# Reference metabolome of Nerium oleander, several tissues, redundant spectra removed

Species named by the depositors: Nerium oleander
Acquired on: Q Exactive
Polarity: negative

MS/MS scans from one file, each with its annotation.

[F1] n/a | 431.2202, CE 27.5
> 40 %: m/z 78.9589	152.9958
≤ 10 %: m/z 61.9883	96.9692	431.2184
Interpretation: Lipid LPA 18:3 (C21H37O7P, [M-H]-); chains and positions are not fixed. (p = 0.97).
Annotated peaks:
  431.2184 precursor
  152.9958 C3H6O5P-
  96.9692 H2O4P-
  78.9589 O3P-

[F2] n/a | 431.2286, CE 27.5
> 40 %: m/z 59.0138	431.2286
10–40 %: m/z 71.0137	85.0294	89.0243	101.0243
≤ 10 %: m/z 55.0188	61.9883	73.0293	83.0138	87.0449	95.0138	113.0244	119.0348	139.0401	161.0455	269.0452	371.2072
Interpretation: The ion is C21H35O9-. (p = 1.00).
Annotated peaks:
  431.2286 precursor
  371.2072 C19H31O7-
  139.0401 C7H7O3-
  119.0348 C4H7O4-
  113.0244 C5H5O3-
  101.0243 C4H5O3-
  89.0243 C3H5O3-
  87.0449 C4H7O2-
  85.0294 C4H5O2-
  83.0138 C4H3O2-
  73.0293 C3H5O2-
  71.0137 C3H3O2-
  59.0138 C2H3O2-

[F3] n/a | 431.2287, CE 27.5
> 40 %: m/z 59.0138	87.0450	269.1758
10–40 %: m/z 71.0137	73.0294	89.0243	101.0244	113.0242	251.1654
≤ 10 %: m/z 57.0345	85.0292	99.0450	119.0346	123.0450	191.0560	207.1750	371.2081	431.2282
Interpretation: Ion C21H35O9-, likely [M-H]- of C21H36O9; structure open. (p = 0.95).
Annotated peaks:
  431.2282 precursor
  371.2081 C19H31O7-
  269.1758 C15H25O4-
  251.1654 C15H23O3-
  207.1750 C14H23O-
  191.0560 C7H11O6-
  123.0450 C7H7O2-
  119.0346 C4H7O4-
  113.0242 C5H5O3-
  101.0244 C4H5O3-
  99.0450 C5H7O2-
  89.0243 C3H5O3-
  87.0450 C4H7O2-
  85.0292 C4H5O2-
  73.0294 C3H5O2-
  71.0137 C3H3O2-
  59.0138 C2H3O2-
  57.0345 C3H5O-

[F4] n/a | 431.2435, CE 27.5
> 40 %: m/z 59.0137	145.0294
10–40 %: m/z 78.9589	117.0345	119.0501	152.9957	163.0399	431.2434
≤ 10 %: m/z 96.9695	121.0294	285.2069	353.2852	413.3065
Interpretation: Ion C25H35O6-, likely [M-H]- of C25H36O6; structure open. (p = 0.95).
Annotated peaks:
  431.2434 precursor
  285.2069 C16H29O4-
  163.0399 C9H7O3-
  145.0294 C9H5O2-
  119.0501 C8H7O-
  117.0345 C8H5O-
  59.0137 C2H3O2-

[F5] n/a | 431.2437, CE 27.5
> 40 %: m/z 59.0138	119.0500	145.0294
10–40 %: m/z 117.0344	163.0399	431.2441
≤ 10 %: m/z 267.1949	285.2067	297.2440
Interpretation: Ion C25H35O6-, likely [M-H]- of C25H36O6; structure open. (p = 0.96).
Annotated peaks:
  431.2441 precursor
  285.2067 C16H29O4-
  163.0399 C9H7O3-
  145.0294 C9H5O2-
  119.0500 C8H7O-
  117.0344 C8H5O-
  59.0138 C2H3O2-
